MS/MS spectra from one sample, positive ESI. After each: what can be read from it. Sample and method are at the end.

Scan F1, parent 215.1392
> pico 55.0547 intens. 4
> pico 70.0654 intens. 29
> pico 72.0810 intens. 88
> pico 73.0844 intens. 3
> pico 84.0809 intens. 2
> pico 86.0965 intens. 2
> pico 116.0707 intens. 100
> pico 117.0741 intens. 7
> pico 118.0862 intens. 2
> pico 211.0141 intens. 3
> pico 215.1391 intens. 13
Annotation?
Neutral formula C10H18N2O3 ([M+H]+); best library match Valylproline, SMILES CC(C)C(N)C(=O)N1CCCC1C(=O)O. (Organic acids and derivatives > Carboxylic acids and derivatives). It comes off at 0.5 min.
Peak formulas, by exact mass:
  215.1391 C10H19N2O3+ (precursor)
  118.0862 C5H12NO2+ (C5H7NO lost)
  116.0707 C5H10NO2+ (C5H9NO lost)
  86.0965 C5H12N+
  84.0809 C5H10N+
  72.0810 C4H10N+ valine immonium
  70.0654 C4H8N+ pyrrolinium (proline/pyrrolidine immonium)
  55.0547 C4H7+

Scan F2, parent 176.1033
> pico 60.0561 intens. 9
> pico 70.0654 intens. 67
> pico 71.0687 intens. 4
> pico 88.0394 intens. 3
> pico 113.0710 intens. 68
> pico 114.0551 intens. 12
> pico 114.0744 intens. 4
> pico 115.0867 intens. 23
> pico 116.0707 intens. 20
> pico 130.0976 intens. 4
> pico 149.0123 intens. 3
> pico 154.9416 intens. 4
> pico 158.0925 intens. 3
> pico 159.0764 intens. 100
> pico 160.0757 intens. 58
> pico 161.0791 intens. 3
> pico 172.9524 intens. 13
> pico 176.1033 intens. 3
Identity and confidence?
[M+H]+ of Citrulline (C6H13N3O3); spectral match. NC(=O)NCCCC(N)C(=O)O. Belongs to Organic acids and derivatives / Carboxylic acids and derivatives. It comes off at 0.5 min.
Peak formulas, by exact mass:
  176.1033 C6H14N3O3+ (precursor)
  159.0764 C6H11N2O3+ (NH3 lost)
  130.0976 C5H12N3O+ (CH2O2 lost)
  116.0707 C5H10NO2+ (CH4N2O lost)
  115.0867 C5H11N2O+ (CH3NO2 lost)
  114.0551 C5H8NO2+ (CH6N2O lost)
  113.0710 C5H9N2O+ (CH5NO2 lost)
  70.0654 C4H8N+

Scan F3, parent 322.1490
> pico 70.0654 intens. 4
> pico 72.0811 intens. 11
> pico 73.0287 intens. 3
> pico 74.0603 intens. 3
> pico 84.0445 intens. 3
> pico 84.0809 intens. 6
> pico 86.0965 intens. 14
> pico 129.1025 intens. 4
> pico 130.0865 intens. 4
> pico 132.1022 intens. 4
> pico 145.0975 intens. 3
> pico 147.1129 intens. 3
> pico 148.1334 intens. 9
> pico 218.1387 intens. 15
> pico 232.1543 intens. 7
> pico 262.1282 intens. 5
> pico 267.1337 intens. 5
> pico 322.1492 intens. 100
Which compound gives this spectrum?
Tentative composition C13H24NO8+. Estimated probability 0.59. It comes off at 0.6 min.
Peak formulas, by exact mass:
  322.1492 C13H24NO8+ (precursor)
  262.1282 C11H20NO6+ (C2H4O2 lost)
  232.1543 C11H22NO4+ (C2H2O4 lost)
  218.1387 C10H20NO4+
  148.1334 C7H18NO2+
  132.1022 C6H14NO2+
  130.0865 C6H12NO2+
  86.0965 C5H12N+
  84.0809 C5H10N+
  84.0445 C4H6NO+
  74.0603 C3H8NO+
  73.0287 C3H5O2+
  72.0811 C4H10N+
  70.0654 C4H8N+

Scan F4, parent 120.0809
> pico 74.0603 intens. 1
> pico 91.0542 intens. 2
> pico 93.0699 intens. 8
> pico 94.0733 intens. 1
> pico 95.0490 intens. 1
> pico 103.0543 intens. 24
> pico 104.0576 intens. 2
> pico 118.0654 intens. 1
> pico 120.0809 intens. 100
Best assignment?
Composition C8H10N+; not identified further. Estimated probability 1.00. It comes off at 0.6 min.
Peak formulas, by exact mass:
  120.0809 C8H10N+ (precursor)
  103.0543 C8H7+ (NH3 lost)
  93.0699 C7H9+ (HCN lost)
  91.0542 C7H7+ (CH3N lost)

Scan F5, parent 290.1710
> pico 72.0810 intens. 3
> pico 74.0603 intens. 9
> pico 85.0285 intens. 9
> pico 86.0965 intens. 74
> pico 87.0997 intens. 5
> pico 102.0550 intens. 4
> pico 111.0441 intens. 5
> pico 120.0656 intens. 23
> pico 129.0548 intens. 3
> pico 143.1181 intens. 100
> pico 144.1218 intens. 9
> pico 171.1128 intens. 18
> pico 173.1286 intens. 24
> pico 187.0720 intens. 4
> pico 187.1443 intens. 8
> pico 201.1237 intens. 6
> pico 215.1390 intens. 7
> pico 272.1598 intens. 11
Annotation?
Likely formula C12H23N3O5 ([M+H]+, ion C12H24N3O5+). Class: Carboxylic acids and derivatives. Estimated probability 0.96. It comes off at 0.7 min.
Peak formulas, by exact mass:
  272.1598 C12H22N3O4+ (H2O lost)
  215.1390 C10H19N2O3+ (C2H5NO2 lost)
  201.1237 C9H17N2O3+ (C3H7NO2 lost)
  187.1443 C9H19N2O2+
  173.1286 C8H17N2O2+
  171.1128 C8H15N2O2+
  143.1181 C7H15N2O+
  120.0656 C4H10NO3+
  111.0441 C6H7O2+
  102.0550 C4H8NO2+
  86.0965 C5H12N+
  85.0285 C4H5O2+
  74.0603 C3H8NO+
Chance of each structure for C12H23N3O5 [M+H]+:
  Leu-Ser-Ala, CC(C)CC(N)C(=O)NC(CO)C(=O)NC(C)C(=O)O (8%)
  Ser-Leu-Ala, CC(C)CC(NC(=O)C(N)CO)C(=O)NC(C)C(=O)O (7%)
  Gly-Leu-Thr, CC(C)CC(NC(=O)CN)C(=O)NC(C(=O)O)C(C)O (6%)
  other (79%)

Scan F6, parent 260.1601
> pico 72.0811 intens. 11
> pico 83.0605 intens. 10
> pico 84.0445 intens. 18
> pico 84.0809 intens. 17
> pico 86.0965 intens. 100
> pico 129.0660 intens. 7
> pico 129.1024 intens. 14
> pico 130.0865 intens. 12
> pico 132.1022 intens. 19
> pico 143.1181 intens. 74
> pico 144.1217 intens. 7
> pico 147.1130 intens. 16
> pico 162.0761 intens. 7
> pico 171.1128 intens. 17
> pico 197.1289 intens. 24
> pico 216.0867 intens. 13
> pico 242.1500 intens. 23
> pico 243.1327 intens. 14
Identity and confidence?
Likely formula C11H21N3O4 ([M+H]+, ion C11H22N3O4+). Class: Carboxylic acids and derivatives. Estimated probability 0.95. It comes off at 0.7 min.
Peak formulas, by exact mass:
  243.1327 C11H19N2O4+ (NH3 lost)
  242.1500 C11H20N3O3+ (H2O lost)
  197.1289 C10H17N2O2+ (CH5NO2 lost)
  171.1128 C8H15N2O2+ (C3H7NO2 lost)
  162.0761 C6H12NO4+ (C5H10N2 lost)
  147.1130 C6H15N2O2+
  143.1181 C7H15N2O+
  132.1022 C6H14NO2+
  130.0865 C6H12NO2+
  129.1024 C6H13N2O+
  129.0660 C5H9N2O2+
  86.0965 C5H12N+
  84.0809 C5H10N+
  84.0445 C4H6NO+
  83.0605 C4H7N2+
  72.0811 C4H10N+
Chance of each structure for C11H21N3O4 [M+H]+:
  Gln-Ile, CCC(C)C(NC(=O)C(N)CCC(N)=O)C(=O)O (13%)
  Gln-Leu, CC(C)CC(NC(=O)C(N)CCC(N)=O)C(=O)O (4%)
  other (83%)

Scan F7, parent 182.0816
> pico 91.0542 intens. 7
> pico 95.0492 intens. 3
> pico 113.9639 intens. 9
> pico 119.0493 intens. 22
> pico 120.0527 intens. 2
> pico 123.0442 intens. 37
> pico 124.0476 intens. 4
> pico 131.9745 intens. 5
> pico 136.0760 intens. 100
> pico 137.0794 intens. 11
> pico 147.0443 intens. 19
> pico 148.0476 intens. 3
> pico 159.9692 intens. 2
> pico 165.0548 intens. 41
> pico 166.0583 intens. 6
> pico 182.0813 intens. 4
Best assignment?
Tyrosine, C9H11NO3, [M+H]+, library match (level 2). SMILES NC(Cc1ccc(O)cc1)C(=O)O. (Organic acids and derivatives > Carboxylic acids and derivatives). It comes off at 0.8 min.
Peak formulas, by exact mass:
  182.0813 C9H12NO3+ (precursor)
  165.0548 C9H9O3+ (NH3 lost)
  147.0443 C9H7O2+ (H2O + NH3 lost)
  136.0760 C8H10NO+ (CH2O2 lost)
  123.0442 C7H7O2+ (C2H5NO lost)
  119.0493 C8H7O+ (CH5NO2 lost)
  95.0492 C6H7O+ (C3H5NO2 lost)
  91.0542 C7H7+ (C2H5NO3 lost)

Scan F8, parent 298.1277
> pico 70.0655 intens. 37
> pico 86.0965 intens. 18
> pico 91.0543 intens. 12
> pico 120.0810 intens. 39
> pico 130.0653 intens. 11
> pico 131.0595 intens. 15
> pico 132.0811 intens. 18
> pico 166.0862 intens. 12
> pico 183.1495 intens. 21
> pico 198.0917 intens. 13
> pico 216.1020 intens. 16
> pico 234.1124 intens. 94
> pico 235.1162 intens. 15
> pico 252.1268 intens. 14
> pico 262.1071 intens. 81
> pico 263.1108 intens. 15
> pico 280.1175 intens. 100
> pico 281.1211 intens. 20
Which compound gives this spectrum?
Likely formula C14H19NO6 ([M+H]+, ion C14H20NO6+). Class: Carboxylic acids and derivatives. Estimated probability 0.94. It comes off at 0.8 min.
Peak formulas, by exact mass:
  280.1175 C14H18NO5+ (H2O lost)
  262.1071 C14H16NO4+ (2 H2O lost)
  234.1124 C13H16NO3+ (CH2O2 + H2O lost)
  216.1020 C13H14NO2+ (CH6O4 lost)
  198.0917 C13H12NO+
  166.0862 C9H12NO2+
  132.0811 C9H10N+
  130.0653 C9H8N+
  120.0810 C8H10N+
  91.0543 C7H7+
  86.0965 C5H12N+
  70.0655 C4H8N+
Chance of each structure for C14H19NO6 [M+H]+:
  O=C(O)C(Cc1ccccc1)NCC1(O)OCC(O)C1O (24%)
  O=C(O)C(Cc1ccccc1)NCC(=O)C(O)C(O)CO (19%)
  other (57%)

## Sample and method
Organism or sample type: Mus musculus
Instrument: Q-Exactive
Preparation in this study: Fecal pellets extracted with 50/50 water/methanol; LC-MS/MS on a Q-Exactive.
Latitude and longitude as deposited: 32.84 N, 117.26 W
Dose: 4 weeks
Medium: high-fat diet
Cage: 12
Setting: On counter
Extract: 50/50 water/methanol
Genotype: LDLR knockout
Time: collection 2
Material: feces
Treatment: room air control
Project: Mouse Fecal Metabolites
